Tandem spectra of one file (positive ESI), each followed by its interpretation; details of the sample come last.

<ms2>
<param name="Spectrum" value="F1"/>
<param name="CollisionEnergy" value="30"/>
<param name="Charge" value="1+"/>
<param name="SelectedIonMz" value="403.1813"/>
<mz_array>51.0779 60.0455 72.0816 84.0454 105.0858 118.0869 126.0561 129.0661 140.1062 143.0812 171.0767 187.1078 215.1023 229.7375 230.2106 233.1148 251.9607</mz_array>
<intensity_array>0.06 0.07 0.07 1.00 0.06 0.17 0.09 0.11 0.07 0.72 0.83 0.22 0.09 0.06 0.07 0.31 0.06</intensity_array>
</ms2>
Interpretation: Ion C16H27N4O8+, likely [M+H]+ of C16H26N4O8; structure open. Class: Carboxylic acids and derivatives. tR 5.1 min.
Assigned peaks: 60.0455 = C2H6NO+; 72.0816 = C4H10N+; 84.0454 = C4H6NO+; 118.0869 = C5H12NO2+; 126.0561 = C6H8NO2+; 129.0661 = C5H9N2O2+; 143.0812 = C6H11N2O2+; 171.0767 = C7H11N2O3+; 187.1078 = C8H15N2O3+; 233.1148 = C9H17N2O5+

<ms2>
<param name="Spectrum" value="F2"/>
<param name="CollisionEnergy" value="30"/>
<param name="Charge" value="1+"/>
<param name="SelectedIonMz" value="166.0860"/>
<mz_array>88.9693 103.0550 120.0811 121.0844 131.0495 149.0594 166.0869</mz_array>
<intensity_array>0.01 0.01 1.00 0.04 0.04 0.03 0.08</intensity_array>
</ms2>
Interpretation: Ion formula C9H12NO2+; adduct and structure open. Class: Carboxylic acids and derivatives. tR 4.0 min.
Assigned peaks: 120.0811 = C8H10N+; 166.0869 = C9H12NO2+ (precursor)

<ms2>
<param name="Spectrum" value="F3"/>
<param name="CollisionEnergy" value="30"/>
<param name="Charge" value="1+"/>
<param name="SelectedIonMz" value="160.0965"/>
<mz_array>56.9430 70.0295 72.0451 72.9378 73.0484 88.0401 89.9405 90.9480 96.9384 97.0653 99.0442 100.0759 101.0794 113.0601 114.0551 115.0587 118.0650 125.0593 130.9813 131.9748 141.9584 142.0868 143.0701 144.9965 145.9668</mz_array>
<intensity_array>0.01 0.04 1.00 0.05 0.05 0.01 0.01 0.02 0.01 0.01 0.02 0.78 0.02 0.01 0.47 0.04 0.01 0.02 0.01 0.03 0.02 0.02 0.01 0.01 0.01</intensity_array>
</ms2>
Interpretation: Ion C7H14NO3+, likely [M+H]+ of C7H13NO3; structure open. tR 4.3 min.
Assigned peaks: 70.0295 = C3H4NO+; 72.0451 = C3H6NO+; 100.0759 = C5H10NO+; 114.0551 = C5H8NO2+

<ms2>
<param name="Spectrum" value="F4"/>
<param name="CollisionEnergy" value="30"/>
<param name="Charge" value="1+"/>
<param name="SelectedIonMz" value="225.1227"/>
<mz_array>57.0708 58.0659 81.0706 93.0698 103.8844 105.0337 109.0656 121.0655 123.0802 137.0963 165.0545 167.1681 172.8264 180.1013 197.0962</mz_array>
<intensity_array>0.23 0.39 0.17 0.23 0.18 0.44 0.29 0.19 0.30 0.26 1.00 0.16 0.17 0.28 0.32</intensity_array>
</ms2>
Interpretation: Ion formula C11H17N2O3+; adduct and structure open. tR 6.0 min.
Assigned peaks: 57.0708 = C4H9+; 58.0659 = C3H8N+; 81.0706 = C6H9+; 93.0698 = C7H9+; 105.0337 = C7H5O+; 109.0656 = C7H9O+; 121.0655 = C8H9O+; 123.0802 = C8H11O+; 137.0963 = C9H13O+; 165.0545 = C9H9O3+

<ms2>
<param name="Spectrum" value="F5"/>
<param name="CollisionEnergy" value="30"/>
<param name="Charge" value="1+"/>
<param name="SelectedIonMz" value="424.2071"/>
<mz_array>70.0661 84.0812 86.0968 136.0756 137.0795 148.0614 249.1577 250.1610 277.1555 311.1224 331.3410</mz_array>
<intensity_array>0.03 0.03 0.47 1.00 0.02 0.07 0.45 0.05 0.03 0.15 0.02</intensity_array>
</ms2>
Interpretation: Ion C20H30N3O7+, likely [M+H]+ of C20H29N3O7; structure open. tR 5.4 min.
Possible structures for C20H29N3O7 [M+H]+ (probability): 49% Tyr-Leu-Glu, CC(C)CC(NC(=O)C(N)Cc1ccc(O)cc1)C(=O)NC(CCC(=O)O)C(=O)O; 5% Tyr-Ile-Glu, CCC(C)C(NC(=O)C(N)Cc1ccc(O)cc1)C(=O)NC(CCC(=O)O)C(=O)O; 46% something else
Assigned peaks: 86.0968 = C5H12N+; 136.0756 = C8H10NO+; 148.0614 = C5H10NO4+

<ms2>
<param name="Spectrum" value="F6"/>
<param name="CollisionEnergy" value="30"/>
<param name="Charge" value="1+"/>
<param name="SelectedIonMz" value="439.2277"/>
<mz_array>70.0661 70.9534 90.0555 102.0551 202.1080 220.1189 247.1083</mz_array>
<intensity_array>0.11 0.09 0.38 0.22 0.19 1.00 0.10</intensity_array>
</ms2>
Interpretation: Ion formula C18H35N2O10+; adduct and structure open. tR 4.5 min.
Assigned peaks: 70.0661 = C4H8N+; 90.0555 = C3H8NO2+; 102.0551 = C4H8NO2+; 202.1080 = C9H16NO4+; 220.1189 = C9H18NO5+

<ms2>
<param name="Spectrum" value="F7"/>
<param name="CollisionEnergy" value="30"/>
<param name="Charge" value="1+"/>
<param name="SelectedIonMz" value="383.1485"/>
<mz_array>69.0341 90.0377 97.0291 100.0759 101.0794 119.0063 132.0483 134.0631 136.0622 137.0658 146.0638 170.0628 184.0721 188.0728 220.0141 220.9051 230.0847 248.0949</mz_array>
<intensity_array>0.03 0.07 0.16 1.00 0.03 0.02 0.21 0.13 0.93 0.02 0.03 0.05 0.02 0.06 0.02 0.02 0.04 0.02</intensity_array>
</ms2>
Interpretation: Ion C15H23N6O4S+, likely [M+H]+ of C15H22N6O4S; structure open. Class: 5'-deoxyribonucleosides. tR 5.6 min.
Possible structures for C15H22N6O4S [M+H]+ (probability): 22% CC(=O)NCCCSCC1OC(n2cnc3c(N)ncnc32)C(O)C1O (in silico); 78% something else
Assigned peaks: 90.0377 = C3H8NS+; 97.0291 = C5H5O2+; 100.0759 = C5H10NO+; 132.0483 = C5H10NOS+; 134.0631 = C5H12NOS+; 136.0622 = C5H6N5+; 230.0847 = C10H16NO3S+

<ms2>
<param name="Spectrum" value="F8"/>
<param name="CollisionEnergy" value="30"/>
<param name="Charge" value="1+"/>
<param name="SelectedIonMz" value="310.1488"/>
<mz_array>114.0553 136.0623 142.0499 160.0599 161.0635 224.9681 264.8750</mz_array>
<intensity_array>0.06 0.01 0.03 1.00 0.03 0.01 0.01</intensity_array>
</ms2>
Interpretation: Ion C12H24NO8+, likely [M+H]+ of C12H23NO8; structure open. Class: Carboxylic acids and derivatives. tR 5.4 min.
Possible structures for C12H23NO8 [M+H]+ (probability): 22% O=C(O)COCC(=O)NCCOCCOCCOCCO; 78% something else
Assigned peaks: 114.0553 = C5H8NO2+; 160.0599 = C6H10NO4+

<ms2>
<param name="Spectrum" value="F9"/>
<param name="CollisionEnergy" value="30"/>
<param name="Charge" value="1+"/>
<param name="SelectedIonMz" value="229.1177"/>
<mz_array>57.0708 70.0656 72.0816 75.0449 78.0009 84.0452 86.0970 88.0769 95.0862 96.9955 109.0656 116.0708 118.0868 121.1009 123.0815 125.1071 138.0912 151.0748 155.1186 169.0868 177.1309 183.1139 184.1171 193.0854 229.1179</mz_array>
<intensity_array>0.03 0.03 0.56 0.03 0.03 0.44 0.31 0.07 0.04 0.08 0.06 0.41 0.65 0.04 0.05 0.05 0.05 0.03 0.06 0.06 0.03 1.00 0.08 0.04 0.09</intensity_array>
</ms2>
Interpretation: Ion formula C10H17N2O4+; adduct and structure open. Class: Carboxylic acids and derivatives. tR 5.3 min.
Assigned peaks: 72.0816 = C4H10N+; 84.0452 = C4H6NO+; 86.0970 = C5H12N+; 88.0769 = C4H10NO+; 95.0862 = C7H11+; 109.0656 = C7H9O+; 116.0708 = C5H10NO2+; 118.0868 = C5H12NO2+; 123.0815 = C8H11O+; 125.1071 = C7H13N2+; 138.0912 = C8H12NO+; 155.1186 = C8H15N2O+; 169.0868 = C9H13O3+; 183.1139 = C9H15N2O2+; 229.1179 = C10H17N2O4+ (precursor)

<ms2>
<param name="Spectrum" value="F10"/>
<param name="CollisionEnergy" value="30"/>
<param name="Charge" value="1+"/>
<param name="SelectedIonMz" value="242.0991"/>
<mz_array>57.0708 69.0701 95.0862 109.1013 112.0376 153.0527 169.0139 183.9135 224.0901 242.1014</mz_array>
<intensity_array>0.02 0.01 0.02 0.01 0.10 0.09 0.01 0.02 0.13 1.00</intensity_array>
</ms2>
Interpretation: Ion formula C9H17NNaO5+; adduct and structure open. tR 4.5 min.
Assigned peaks: 57.0708 = C4H9+; 69.0701 = C5H9+; 95.0862 = C7H11+; 109.1013 = C8H13+; 112.0376 = C3H7NNaO2+; 153.0527 = C6H10NaO3+; 224.0901 = C9H15NNaO4+; 242.1014 = C9H17NNaO5+ (precursor)

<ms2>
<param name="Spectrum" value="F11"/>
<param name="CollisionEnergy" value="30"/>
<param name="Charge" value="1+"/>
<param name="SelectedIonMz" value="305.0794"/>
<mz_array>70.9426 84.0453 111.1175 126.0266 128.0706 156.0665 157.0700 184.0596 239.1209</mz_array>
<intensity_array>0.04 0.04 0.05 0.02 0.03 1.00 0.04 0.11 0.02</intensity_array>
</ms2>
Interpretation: Ion C11H17N2O6S+, likely [M+H]+ of C11H16N2O6S; structure open. Class: Carboxylic acids and derivatives. tR 4.8 min.
Assigned peaks: 84.0453 = C4H6NO+; 111.1175 = C8H15+; 156.0665 = C7H10NO3+

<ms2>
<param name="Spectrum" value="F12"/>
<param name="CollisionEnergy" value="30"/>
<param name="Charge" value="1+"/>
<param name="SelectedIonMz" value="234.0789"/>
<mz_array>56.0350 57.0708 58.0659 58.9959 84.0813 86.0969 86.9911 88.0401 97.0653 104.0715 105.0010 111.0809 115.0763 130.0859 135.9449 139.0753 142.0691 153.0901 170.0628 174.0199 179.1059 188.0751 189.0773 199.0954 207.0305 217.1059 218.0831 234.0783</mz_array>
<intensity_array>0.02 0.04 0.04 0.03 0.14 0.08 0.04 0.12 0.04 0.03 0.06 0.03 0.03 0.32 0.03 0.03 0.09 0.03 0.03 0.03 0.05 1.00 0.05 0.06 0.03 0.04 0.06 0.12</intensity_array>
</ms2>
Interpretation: Ion C9H16NO4S+, likely [M+H]+ of C9H15NO4S; structure open. Class: Carboxylic acids and derivatives. tR 5.0 min.
Possible structures for C9H15NO4S [M+H]+ (probability): 15% CC(C)CC1(C(=O)O)NC(C(=O)O)CS1 (in silico); 85% something else
Assigned peaks: 57.0708 = C4H9+; 84.0813 = C5H10N+; 86.0969 = C5H12N+; 88.0401 = C3H6NO2+; 105.0010 = C3H5O2S+; 130.0859 = C6H12NO2+; 142.0691 = C7H12NS+; 188.0751 = C8H14NO2S+; 234.0783 = C9H16NO4S+ (precursor)

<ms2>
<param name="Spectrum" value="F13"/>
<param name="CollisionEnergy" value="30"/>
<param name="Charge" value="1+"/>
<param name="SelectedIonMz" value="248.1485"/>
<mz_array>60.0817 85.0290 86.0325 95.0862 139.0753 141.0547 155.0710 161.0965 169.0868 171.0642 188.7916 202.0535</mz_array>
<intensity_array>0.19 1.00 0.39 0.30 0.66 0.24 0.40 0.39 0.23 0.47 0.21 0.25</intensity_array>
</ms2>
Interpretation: acylcarnitine; CAR 4:0;O; C11H21NO5; [M+H]+. Only the carbons, unsaturation and extra oxygens of the chain are known. tR 5.5 min.
Assigned peaks: 60.0817 = C3H10N+; 85.0290 = C4H5O2+; 95.0862 = C7H11+; 139.0753 = C8H11O2+; 155.0710 = C8H11O3+; 169.0868 = C9H13O3+

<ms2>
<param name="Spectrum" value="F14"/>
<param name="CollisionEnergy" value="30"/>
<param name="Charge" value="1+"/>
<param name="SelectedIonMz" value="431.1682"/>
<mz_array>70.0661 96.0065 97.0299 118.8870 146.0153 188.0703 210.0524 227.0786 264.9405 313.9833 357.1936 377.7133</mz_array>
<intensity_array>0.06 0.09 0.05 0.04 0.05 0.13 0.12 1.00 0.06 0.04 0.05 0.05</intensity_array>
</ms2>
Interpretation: Ion formula C22H24N4NaO4+; adduct and structure open. tR 5.1 min.
Assigned peaks: 70.0661 = C4H8N+; 96.0065 = C2H3NNaO2+; 188.0703 = C11H10NO2+; 227.0786 = C8H11N4O4+

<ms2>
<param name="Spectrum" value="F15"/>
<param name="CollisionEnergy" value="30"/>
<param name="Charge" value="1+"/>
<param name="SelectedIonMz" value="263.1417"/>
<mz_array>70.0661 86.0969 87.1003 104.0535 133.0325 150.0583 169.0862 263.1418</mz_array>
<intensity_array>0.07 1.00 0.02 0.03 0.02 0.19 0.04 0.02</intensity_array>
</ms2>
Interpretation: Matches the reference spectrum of H-Ile-Met-OH. Formula C11H22N2O3S, ion [M+H]+, structure CCC(C)C(N)C(=O)NC(CCSC)C(=O)O. Ambiguous: Leu-met (CSCCC(NC(=O)C(N)CC(C)C)C(=O)O) fits too. (Carboxylic acids and derivatives). tR 5.6 min.
Assigned peaks: 70.0661 = C4H8N+; 86.0969 = C5H12N+; 104.0535 = C4H10NS+; 133.0325 = C5H9O2S+; 150.0583 = C5H12NO2S+; 263.1418 = C11H23N2O3S+ (precursor)

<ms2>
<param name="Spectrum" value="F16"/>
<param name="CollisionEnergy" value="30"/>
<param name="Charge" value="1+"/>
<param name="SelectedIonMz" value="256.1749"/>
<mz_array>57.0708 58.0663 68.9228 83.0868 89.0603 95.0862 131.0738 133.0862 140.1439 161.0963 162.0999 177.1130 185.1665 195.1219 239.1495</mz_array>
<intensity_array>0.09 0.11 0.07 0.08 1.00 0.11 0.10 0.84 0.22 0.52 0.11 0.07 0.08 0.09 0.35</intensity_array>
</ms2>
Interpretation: Ion formula C10H26NO6+; adduct and structure open. Class: Organooxygen compounds. tR 5.1 min.
Assigned peaks: 57.0708 = C4H9+; 89.0603 = C4H9O2+; 95.0862 = C7H11+; 133.0862 = C6H13O3+; 177.1130 = C8H17O4+; 239.1495 = C10H23O6+

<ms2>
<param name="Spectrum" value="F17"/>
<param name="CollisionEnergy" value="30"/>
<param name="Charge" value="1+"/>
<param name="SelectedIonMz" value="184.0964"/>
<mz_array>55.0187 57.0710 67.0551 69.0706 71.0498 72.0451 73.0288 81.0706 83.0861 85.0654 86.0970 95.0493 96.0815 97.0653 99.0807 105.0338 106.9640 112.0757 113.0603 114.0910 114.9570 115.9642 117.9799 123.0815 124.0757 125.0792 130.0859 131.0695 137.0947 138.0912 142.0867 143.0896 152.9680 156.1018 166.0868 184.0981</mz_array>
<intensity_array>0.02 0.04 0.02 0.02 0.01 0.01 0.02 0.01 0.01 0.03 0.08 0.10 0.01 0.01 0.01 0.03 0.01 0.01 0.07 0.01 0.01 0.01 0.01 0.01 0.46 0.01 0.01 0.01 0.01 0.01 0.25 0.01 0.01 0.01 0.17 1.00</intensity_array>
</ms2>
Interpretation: Ion formula C9H14NO3+; adduct and structure open. tR 4.5 min.
Assigned peaks: 57.0710 = C4H9+; 69.0706 = C5H9+; 85.0654 = C5H9O+; 86.0970 = C5H12N+; 95.0493 = C6H7O+; 105.0338 = C7H5O+; 113.0603 = C6H9O2+; 124.0757 = C7H10NO+; 142.0867 = C7H12NO2+; 166.0868 = C9H12NO2+; 184.0981 = C9H14NO3+ (precursor)

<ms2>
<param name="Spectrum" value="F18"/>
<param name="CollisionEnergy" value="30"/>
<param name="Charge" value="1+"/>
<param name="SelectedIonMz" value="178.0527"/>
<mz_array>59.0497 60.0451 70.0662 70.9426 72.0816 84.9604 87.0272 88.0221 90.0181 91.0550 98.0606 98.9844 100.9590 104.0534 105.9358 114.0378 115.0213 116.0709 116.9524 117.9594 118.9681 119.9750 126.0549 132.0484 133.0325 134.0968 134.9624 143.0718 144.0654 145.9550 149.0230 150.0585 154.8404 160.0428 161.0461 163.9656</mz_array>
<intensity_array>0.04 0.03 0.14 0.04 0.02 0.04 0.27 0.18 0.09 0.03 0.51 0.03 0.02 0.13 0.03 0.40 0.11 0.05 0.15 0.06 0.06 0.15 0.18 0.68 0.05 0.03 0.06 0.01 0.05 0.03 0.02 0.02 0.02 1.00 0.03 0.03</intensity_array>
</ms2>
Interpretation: Ion C6H12NO3S+, likely [M+H]+ of C6H11NO3S; structure open. Class: Carboxylic acids and derivatives. tR 5.6 min.
Assigned peaks: 70.0662 = C4H8N+; 87.0272 = C4H7S+; 88.0221 = C3H6NS+; 90.0181 = C2H4NO3+; 98.0606 = C5H8NO+; 104.0534 = C4H10NS+; 114.0378 = C5H8NS+; 115.0213 = C5H7OS+; 116.0709 = C5H10NO2+; 119.9750 = C2H2NO3S+; 126.0549 = C6H8NO2+; 132.0484 = C5H10NOS+; 133.0325 = C5H9O2S+; 144.0654 = C6H10NO3+; 160.0428 = C6H10NO2S+

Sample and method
Species: Homo sapiens
MS platform: Agilent 6545 QTOF
This injection: material: breast cancer cells; extract: 80% methanol; strain: MDA-MB-231; genotype: control (empty vector); chromatography: Reversed phase; Agilent InfityLab Poroshell 120 SB-C18 (100 x 2.1mm, 2.7um)
Study: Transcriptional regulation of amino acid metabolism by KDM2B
